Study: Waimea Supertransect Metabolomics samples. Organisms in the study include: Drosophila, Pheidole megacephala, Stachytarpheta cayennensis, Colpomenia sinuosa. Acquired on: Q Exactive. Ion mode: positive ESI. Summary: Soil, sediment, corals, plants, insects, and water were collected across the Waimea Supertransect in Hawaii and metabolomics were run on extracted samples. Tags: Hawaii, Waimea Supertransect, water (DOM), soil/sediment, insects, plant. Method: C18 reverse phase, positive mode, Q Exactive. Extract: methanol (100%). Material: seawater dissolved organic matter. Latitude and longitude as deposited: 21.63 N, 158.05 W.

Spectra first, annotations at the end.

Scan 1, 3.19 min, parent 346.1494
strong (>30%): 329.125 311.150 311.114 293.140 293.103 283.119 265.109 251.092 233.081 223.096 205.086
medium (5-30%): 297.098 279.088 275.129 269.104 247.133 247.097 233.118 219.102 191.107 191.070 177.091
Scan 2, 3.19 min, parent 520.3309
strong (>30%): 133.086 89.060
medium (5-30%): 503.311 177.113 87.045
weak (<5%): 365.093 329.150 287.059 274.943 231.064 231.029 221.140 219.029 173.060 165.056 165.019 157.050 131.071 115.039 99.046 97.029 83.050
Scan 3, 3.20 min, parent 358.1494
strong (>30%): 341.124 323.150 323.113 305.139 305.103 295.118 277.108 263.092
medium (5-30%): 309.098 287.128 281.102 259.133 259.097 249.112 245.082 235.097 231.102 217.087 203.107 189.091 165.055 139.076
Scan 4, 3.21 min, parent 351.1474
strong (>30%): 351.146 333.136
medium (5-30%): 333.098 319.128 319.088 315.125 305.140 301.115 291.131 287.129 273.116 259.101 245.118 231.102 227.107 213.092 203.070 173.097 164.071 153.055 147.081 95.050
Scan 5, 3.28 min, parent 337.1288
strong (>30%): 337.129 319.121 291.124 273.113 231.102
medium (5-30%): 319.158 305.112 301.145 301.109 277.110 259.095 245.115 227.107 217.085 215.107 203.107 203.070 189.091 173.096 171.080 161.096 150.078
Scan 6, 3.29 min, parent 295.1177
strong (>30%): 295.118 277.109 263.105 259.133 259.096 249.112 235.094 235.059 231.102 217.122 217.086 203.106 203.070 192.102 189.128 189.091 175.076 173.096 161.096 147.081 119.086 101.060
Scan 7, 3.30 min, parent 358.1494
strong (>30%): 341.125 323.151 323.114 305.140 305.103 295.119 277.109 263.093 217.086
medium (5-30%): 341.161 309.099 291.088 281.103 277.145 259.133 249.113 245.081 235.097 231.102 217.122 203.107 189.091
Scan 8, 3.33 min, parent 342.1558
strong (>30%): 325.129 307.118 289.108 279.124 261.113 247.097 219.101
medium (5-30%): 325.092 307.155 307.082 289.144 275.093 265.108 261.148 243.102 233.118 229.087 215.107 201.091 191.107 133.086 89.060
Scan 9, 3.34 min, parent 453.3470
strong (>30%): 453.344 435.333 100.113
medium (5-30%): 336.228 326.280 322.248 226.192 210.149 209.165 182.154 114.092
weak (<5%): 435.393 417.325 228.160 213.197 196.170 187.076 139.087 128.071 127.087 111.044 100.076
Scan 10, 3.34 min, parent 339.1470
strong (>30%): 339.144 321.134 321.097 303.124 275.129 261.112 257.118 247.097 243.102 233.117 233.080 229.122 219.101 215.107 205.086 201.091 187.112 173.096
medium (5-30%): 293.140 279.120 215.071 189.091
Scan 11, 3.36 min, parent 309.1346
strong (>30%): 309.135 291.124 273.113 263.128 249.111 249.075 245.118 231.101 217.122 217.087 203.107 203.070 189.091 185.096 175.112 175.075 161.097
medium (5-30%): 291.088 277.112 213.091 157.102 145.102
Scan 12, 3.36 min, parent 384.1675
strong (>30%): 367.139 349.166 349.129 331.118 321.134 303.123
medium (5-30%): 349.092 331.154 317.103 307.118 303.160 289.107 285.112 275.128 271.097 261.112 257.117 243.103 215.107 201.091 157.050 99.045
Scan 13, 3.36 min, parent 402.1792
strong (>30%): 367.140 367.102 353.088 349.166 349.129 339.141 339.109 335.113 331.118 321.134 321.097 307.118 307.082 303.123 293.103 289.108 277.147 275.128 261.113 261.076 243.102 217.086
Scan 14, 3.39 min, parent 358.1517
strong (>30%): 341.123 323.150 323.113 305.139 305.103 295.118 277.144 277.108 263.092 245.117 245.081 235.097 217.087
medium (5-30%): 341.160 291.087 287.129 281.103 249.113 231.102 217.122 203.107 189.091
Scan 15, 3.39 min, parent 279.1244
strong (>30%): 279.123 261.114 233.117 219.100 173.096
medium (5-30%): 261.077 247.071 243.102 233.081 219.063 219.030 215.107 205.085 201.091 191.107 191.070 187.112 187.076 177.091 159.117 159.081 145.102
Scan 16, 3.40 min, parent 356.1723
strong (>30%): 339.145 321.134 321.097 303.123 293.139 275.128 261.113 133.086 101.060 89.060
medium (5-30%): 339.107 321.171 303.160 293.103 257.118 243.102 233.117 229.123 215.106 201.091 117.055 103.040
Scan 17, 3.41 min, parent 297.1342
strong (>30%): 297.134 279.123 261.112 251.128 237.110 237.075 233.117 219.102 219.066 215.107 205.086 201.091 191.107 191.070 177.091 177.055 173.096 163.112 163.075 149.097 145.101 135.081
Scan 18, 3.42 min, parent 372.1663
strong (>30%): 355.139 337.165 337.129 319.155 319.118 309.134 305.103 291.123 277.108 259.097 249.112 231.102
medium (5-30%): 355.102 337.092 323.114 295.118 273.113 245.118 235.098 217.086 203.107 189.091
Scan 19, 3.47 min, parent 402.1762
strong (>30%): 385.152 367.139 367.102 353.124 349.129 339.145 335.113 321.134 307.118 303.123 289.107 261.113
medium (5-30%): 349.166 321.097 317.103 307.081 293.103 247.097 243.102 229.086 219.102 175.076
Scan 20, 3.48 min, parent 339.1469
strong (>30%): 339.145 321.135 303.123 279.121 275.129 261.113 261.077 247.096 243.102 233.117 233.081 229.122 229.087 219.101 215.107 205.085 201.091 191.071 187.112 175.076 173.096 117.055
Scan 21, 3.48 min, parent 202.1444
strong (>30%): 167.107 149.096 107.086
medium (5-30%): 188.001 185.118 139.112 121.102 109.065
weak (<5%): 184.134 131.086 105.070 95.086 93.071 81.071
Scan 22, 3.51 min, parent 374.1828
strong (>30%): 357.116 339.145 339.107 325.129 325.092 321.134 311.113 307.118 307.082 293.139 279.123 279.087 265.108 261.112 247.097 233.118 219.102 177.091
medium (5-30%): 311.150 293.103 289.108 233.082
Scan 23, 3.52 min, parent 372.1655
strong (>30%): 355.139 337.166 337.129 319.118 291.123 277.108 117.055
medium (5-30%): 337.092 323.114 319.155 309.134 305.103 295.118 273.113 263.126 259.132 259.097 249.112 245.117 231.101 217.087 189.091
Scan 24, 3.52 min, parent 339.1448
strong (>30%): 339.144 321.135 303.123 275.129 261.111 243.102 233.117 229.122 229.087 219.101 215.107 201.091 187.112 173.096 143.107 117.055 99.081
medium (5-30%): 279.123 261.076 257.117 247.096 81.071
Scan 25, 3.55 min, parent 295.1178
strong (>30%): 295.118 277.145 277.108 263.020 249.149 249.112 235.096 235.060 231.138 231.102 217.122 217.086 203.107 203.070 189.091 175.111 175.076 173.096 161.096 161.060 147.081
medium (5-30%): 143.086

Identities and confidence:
1 (346.1494): C15H24NO8+; most likely C15H20O8 as [M+NH4]+. No structure assigned.
Peaks: 177.091 = C11H13O2+; 191.107 = C12H15O2+; 205.086 = C12H13O3+; 219.102 = C13H15O3+; 223.096 = C12H15O4+; 233.081 = C13H13O4+; 233.118 = C14H17O3+; 247.097 = C14H15O4+; 251.092 = C13H15O5+; 265.109 = C14H17O5+; 269.104 = C13H17O6+; 279.088 = C14H15O6+; 283.119 = C14H19O6+; 293.103 = C15H17O6+; 297.098 = C14H17O7+; 311.114 = C15H19O7+; 329.125 = C15H21O8+
2 (520.3309): [M+NH4]+ of C22H46O12. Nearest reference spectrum undecaethylene glycol, OCCOCCOCCOCCOCCOCCOCCOCCOCCOCCOCCO; the fit is partial, so an isomer is as likely. Belongs to Organic oxygen compounds > Organooxygen compounds.
Peaks: 87.045 = C4H7O2+; 89.060 = C4H9O2+; 131.071 = C6H11O3+; 133.086 = C6H13O3+; 177.113 = C8H17O4+; 221.140 = C10H21O5+; 503.311 = C22H47O12+
3 (358.1494): C16H24NO8+; most likely C16H20O8 as [M+NH4]+. No structure assigned.
Peaks: 139.076 = C8H11O2+; 165.055 = C9H9O3+; 189.091 = C12H13O2+; 203.107 = C13H15O2+; 217.087 = C13H13O3+; 231.102 = C14H15O3+; 235.097 = C13H15O4+; 245.082 = C14H13O4+; 249.112 = C14H17O4+; 259.097 = C15H15O4+; 263.092 = C14H15O5+; 277.108 = C15H17O5+; 281.102 = C14H17O6+; 295.118 = C15H19O6+; 305.103 = C16H17O6+; 309.098 = C15H17O7+; 323.113 = C16H19O7+; 341.124 = C16H21O8+
4 (351.1474): Not annotated.
5 (337.1288): The ion is C17H21O7+. Possibly formed in the source.
Peaks: 161.096 = C11H13O+; 171.080 = C12H11O+; 173.096 = C12H13O+; 189.091 = C12H13O2+; 203.070 = C12H11O3+; 203.107 = C13H15O2+; 215.107 = C14H15O2+; 227.107 = C15H15O2+; 231.102 = C14H15O3+; 273.113 = C16H17O4+; 277.110 = C15H17O5+; 291.124 = C16H19O5+; 301.109 = C17H17O5+; 319.121 = C17H19O6+; 337.129 = precursor
6 (295.1177): The ion is C15H19O6+.
Peaks: 101.060 = C5H9O2+; 119.086 = C9H11+; 147.081 = C10H11O+; 161.096 = C11H13O+; 173.096 = C12H13O+; 175.076 = C11H11O2+; 189.091 = C12H13O2+; 189.128 = C13H17O+; 203.106 = C13H15O2+; 217.086 = C13H13O3+; 217.122 = C14H17O2+; 231.102 = C14H15O3+; 249.112 = C14H17O4+; 259.096 = C15H15O4+; 277.109 = C15H17O5+; 295.118 = precursor
7 (358.1494): C16H24NO8+; most likely C16H20O8 as [M+NH4]+. No structure assigned.
Peaks: 189.091 = C12H13O2+; 203.107 = C13H15O2+; 217.086 = C13H13O3+; 217.122 = C14H17O2+; 231.102 = C14H15O3+; 235.097 = C13H15O4+; 245.081 = C14H13O4+; 249.113 = C14H17O4+; 263.093 = C14H15O5+; 277.109 = C15H17O5+; 281.103 = C14H17O6+; 291.088 = C15H15O6+; 295.119 = C15H19O6+; 305.103 = C16H17O6+; 309.099 = C15H17O7+; 323.114 = C16H19O7+; 341.125 = C16H21O8+
8 (342.1558): C16H24NO7+; most likely C16H20O7 as [M+NH4]+. No structure assigned.
Peaks: 89.060 = C4H9O2+; 133.086 = C6H13O3+; 191.107 = C12H15O2+; 201.091 = C13H13O2+; 215.107 = C14H15O2+; 219.101 = C13H15O3+; 229.087 = C14H13O3+; 233.118 = C14H17O3+; 243.102 = C15H15O3+; 247.097 = C14H15O4+; 261.113 = C15H17O4+; 265.108 = C14H17O5+; 275.093 = C15H15O5+; 279.124 = C15H19O5+; 289.108 = C16H17O5+; 307.118 = C16H19O6+; 325.129 = C16H21O7+
9 (453.3470): The ion is C24H45N4O4+. Class: Lactams.
Peaks: 100.076 = C5H10NO+; 100.113 = C6H14N+; 111.044 = C6H7O2+; 114.092 = C6H12NO+; 127.087 = C6H11N2O+; 128.071 = C6H10NO2+; 139.087 = C7H11N2O+; 182.154 = C11H20NO+; 187.076 = C12H11O2+; 196.170 = C12H22NO+; 209.165 = C12H21N2O+; 210.149 = C12H20NO2+; 213.197 = C12H25N2O+; 226.192 = C12H24N3O+; 228.160 = C12H22NO3+; 322.248 = C18H32N3O2+; 326.280 = C18H36N3O2+; 336.228 = C18H30N3O3+; 417.325 = C24H41N4O2+; 435.333 = C24H43N4O3+; 453.344 = precursor
10 (339.1470): C17H23O7+; most likely C17H22O7 as [M+H]+. No structure assigned.
Peaks: 173.096 = C12H13O+; 187.112 = C13H15O+; 189.091 = C12H13O2+; 201.091 = C13H13O2+; 205.086 = C12H13O3+; 215.107 = C14H15O2+; 219.101 = C13H15O3+; 229.122 = C15H17O2+; 233.117 = C14H17O3+; 243.102 = C15H15O3+; 247.097 = C14H15O4+; 257.118 = C16H17O3+; 261.112 = C15H17O4+; 275.129 = C16H19O4+; 293.140 = C16H21O5+; 303.124 = C17H19O5+; 321.134 = C17H21O6+; 339.144 = precursor
11 (309.1346): The ion is C16H21O6+.
Peaks: 145.102 = C11H13+; 157.102 = C12H13+; 161.097 = C11H13O+; 175.112 = C12H15O+; 185.096 = C13H13O+; 189.091 = C12H13O2+; 203.070 = C12H11O3+; 203.107 = C13H15O2+; 213.091 = C14H13O2+; 217.087 = C13H13O3+; 217.122 = C14H17O2+; 231.101 = C14H15O3+; 245.118 = C15H17O3+; 249.075 = C13H13O5+; 263.128 = C15H19O4+; 273.113 = C16H17O4+; 291.124 = C16H19O5+; 309.135 = precursor
12 (384.1675): C18H26NO8+; most likely C18H22O8 as [M+NH4]+. No structure assigned.
Peaks: 99.045 = C5H7O2+; 157.050 = C7H9O4+; 201.091 = C13H13O2+; 215.107 = C14H15O2+; 243.103 = C15H15O3+; 257.117 = C16H17O3+; 261.112 = C15H17O4+; 271.097 = C16H15O4+; 275.128 = C16H19O4+; 285.112 = C17H17O4+; 289.107 = C16H17O5+; 303.123 = C17H19O5+; 307.118 = C16H19O6+; 317.103 = C17H17O6+; 321.134 = C17H21O6+; 331.118 = C18H19O6+; 349.129 = C18H21O7+; 367.139 = C18H23O8+
13 (402.1792): C18H28NO9+; most likely C18H24O9 as [M+NH4]+. No structure assigned.
Peaks: 217.086 = C13H13O3+; 243.102 = C15H15O3+; 261.113 = C15H17O4+; 275.128 = C16H19O4+; 289.108 = C16H17O5+; 293.103 = C15H17O6+; 303.123 = C17H19O5+; 307.082 = C15H15O7+; 307.118 = C16H19O6+; 321.097 = C16H17O7+; 321.134 = C17H21O6+; 331.118 = C18H19O6+; 335.113 = C17H19O7+; 339.109 = C16H19O8+; 349.129 = C18H21O7+; 367.140 = C18H23O8+
14 (358.1517): C16H24NO8+; most likely C16H20O8 as [M+NH4]+. No structure assigned.
Peaks: 189.091 = C12H13O2+; 203.107 = C13H15O2+; 217.087 = C13H13O3+; 217.122 = C14H17O2+; 231.102 = C14H15O3+; 235.097 = C13H15O4+; 245.081 = C14H13O4+; 245.117 = C15H17O3+; 249.113 = C14H17O4+; 263.092 = C14H15O5+; 277.108 = C15H17O5+; 281.103 = C14H17O6+; 291.087 = C15H15O6+; 295.118 = C15H19O6+; 305.103 = C16H17O6+; 323.113 = C16H19O7+; 341.123 = C16H21O8+
15 (279.1244): The ion is C15H19O5+.
Peaks: 145.102 = C11H13+; 159.081 = C11H11O+; 159.117 = C12H15+; 173.096 = C12H13O+; 177.091 = C11H13O2+; 187.076 = C12H11O2+; 187.112 = C13H15O+; 191.070 = C11H11O3+; 191.107 = C12H15O2+; 201.091 = C13H13O2+; 215.107 = C14H15O2+; 233.081 = C13H13O4+; 233.117 = C14H17O3+; 243.102 = C15H15O3+; 261.114 = C15H17O4+; 279.123 = precursor
16 (356.1723): C17H26NO7+; most likely C17H22O7 as [M+NH4]+. No structure assigned.
Peaks: 89.060 = C4H9O2+; 101.060 = C5H9O2+; 103.040 = C4H7O3+; 117.055 = C5H9O3+; 133.086 = C6H13O3+; 215.106 = C14H15O2+; 229.123 = C15H17O2+; 233.117 = C14H17O3+; 243.102 = C15H15O3+; 257.118 = C16H17O3+; 261.113 = C15H17O4+; 275.128 = C16H19O4+; 293.103 = C15H17O6+; 293.139 = C16H21O5+; 303.123 = C17H19O5+; 321.134 = C17H21O6+; 339.145 = C17H23O7+
17 (297.1342): C15H21O6+; most likely C15H20O6 as [M+H]+. No structure assigned.
Peaks: 135.081 = C9H11O+; 145.101 = C11H13+; 149.097 = C10H13O+; 163.075 = C10H11O2+; 163.112 = C11H15O+; 173.096 = C12H13O+; 177.055 = C10H9O3+; 177.091 = C11H13O2+; 191.070 = C11H11O3+; 191.107 = C12H15O2+; 201.091 = C13H13O2+; 205.086 = C12H13O3+; 215.107 = C14H15O2+; 219.066 = C12H11O4+; 219.102 = C13H15O3+; 233.117 = C14H17O3+; 251.128 = C14H19O4+; 261.112 = C15H17O4+; 279.123 = C15H19O5+; 297.134 = precursor
18 (372.1663): C17H26NO8+; most likely C17H22O8 as [M+NH4]+. No structure assigned.
Peaks: 189.091 = C12H13O2+; 203.107 = C13H15O2+; 231.102 = C14H15O3+; 235.098 = C13H15O4+; 245.118 = C15H17O3+; 249.112 = C14H17O4+; 259.097 = C15H15O4+; 273.113 = C16H17O4+; 277.108 = C15H17O5+; 291.123 = C16H19O5+; 295.118 = C15H19O6+; 305.103 = C16H17O6+; 309.134 = C16H21O6+; 319.118 = C17H19O6+; 323.114 = C16H19O7+; 337.129 = C17H21O7+; 355.139 = C17H23O8+
19 (402.1762): C18H28NO9+; most likely C18H24O9 as [M+NH4]+. No structure assigned.
Peaks: 175.076 = C11H11O2+; 219.102 = C13H15O3+; 243.102 = C15H15O3+; 261.113 = C15H17O4+; 289.107 = C16H17O5+; 293.103 = C15H17O6+; 303.123 = C17H19O5+; 307.081 = C15H15O7+; 307.118 = C16H19O6+; 317.103 = C17H17O6+; 321.097 = C16H17O7+; 321.134 = C17H21O6+; 335.113 = C17H19O7+; 339.145 = C17H23O7+; 349.129 = C18H21O7+; 353.124 = C17H21O8+; 367.139 = C18H23O8+; 385.152 = C18H25O9+
20 (339.1469): C17H23O7+; most likely C17H22O7 as [M+H]+. No structure assigned.
Peaks: 117.055 = C5H9O3+; 173.096 = C12H13O+; 175.076 = C11H11O2+; 187.112 = C13H15O+; 191.071 = C11H11O3+; 201.091 = C13H13O2+; 215.107 = C14H15O2+; 219.101 = C13H15O3+; 229.087 = C14H13O3+; 233.081 = C13H13O4+; 233.117 = C14H17O3+; 243.102 = C15H15O3+; 261.077 = C14H13O5+; 261.113 = C15H17O4+; 275.129 = C16H19O4+; 303.123 = C17H19O5+; 321.135 = C17H21O6+; 339.145 = precursor
21 (202.1444): C10H20NO3+; most likely C10H16O3 as [M+NH4]+. No structure assigned. Class: Lactones.
Peaks: 107.086 = C8H11+; 109.065 = C7H9O+; 121.102 = C9H13+; 139.112 = C9H15O+; 149.096 = C10H13O+; 167.107 = C10H15O2+; 185.118 = C10H17O3+
Candidates for C10H16O3 [M+NH4]+, with the chance of each: CC(=O)CCCCC1CCC(=O)O1 (in silico) (17%); CC(=O)CCC1CC(=O)OC1(C)C (3%); 6,6-dimethyl-5-(2-oxopropyl)oxan-2-one, CC(=O)CC1CCC(=O)OC1(C)C (3%); something else (77%)
22 (374.1828): C17H28NO8+; most likely C17H24O8 as [M+NH4]+. No structure assigned.
Peaks: 177.091 = C11H13O2+; 233.118 = C14H17O3+; 247.097 = C14H15O4+; 261.112 = C15H17O4+; 265.108 = C14H17O5+; 279.087 = C14H15O6+; 279.123 = C15H19O5+; 289.108 = C16H17O5+; 293.103 = C15H17O6+; 293.139 = C16H21O5+; 307.118 = C16H19O6+; 311.113 = C15H19O7+; 311.150 = C16H23O6+; 321.134 = C17H21O6+; 325.129 = C16H21O7+; 339.145 = C17H23O7+
23 (372.1655): C17H26NO8+; most likely C17H22O8 as [M+NH4]+. No structure assigned.
Peaks: 117.055 = C5H9O3+; 189.091 = C12H13O2+; 231.101 = C14H15O3+; 245.117 = C15H17O3+; 249.112 = C14H17O4+; 259.097 = C15H15O4+; 259.132 = C16H19O3+; 273.113 = C16H17O4+; 277.108 = C15H17O5+; 291.123 = C16H19O5+; 295.118 = C15H19O6+; 305.103 = C16H17O6+; 309.134 = C16H21O6+; 319.118 = C17H19O6+; 323.114 = C16H19O7+; 337.129 = C17H21O7+; 355.139 = C17H23O8+
24 (339.1448): The ion is C17H23O7+.
Peaks: 81.071 = C6H9+; 99.081 = C6H11O+; 117.055 = C5H9O3+; 143.107 = C8H15O2+; 173.096 = C12H13O+; 187.112 = C13H15O+; 201.091 = C13H13O2+; 215.107 = C14H15O2+; 219.101 = C13H15O3+; 229.087 = C14H13O3+; 229.122 = C15H17O2+; 233.117 = C14H17O3+; 243.102 = C15H15O3+; 247.096 = C14H15O4+; 257.117 = C16H17O3+; 261.076 = C14H13O5+; 275.129 = C16H19O4+; 279.123 = C15H19O5+; 303.123 = C17H19O5+; 321.135 = C17H21O6+; 339.144 = precursor
25 (295.1178): The ion is C15H19O6+.
Peaks: 143.086 = C11H11+; 147.081 = C10H11O+; 161.060 = C10H9O2+; 161.096 = C11H13O+; 173.096 = C12H13O+; 175.076 = C11H11O2+; 175.111 = C12H15O+; 189.091 = C12H13O2+; 203.070 = C12H11O3+; 203.107 = C13H15O2+; 217.086 = C13H13O3+; 231.102 = C14H15O3+; 235.060 = C12H11O5+; 235.096 = C13H15O4+; 249.112 = C14H17O4+; 277.108 = C15H17O5+; 295.118 = precursor
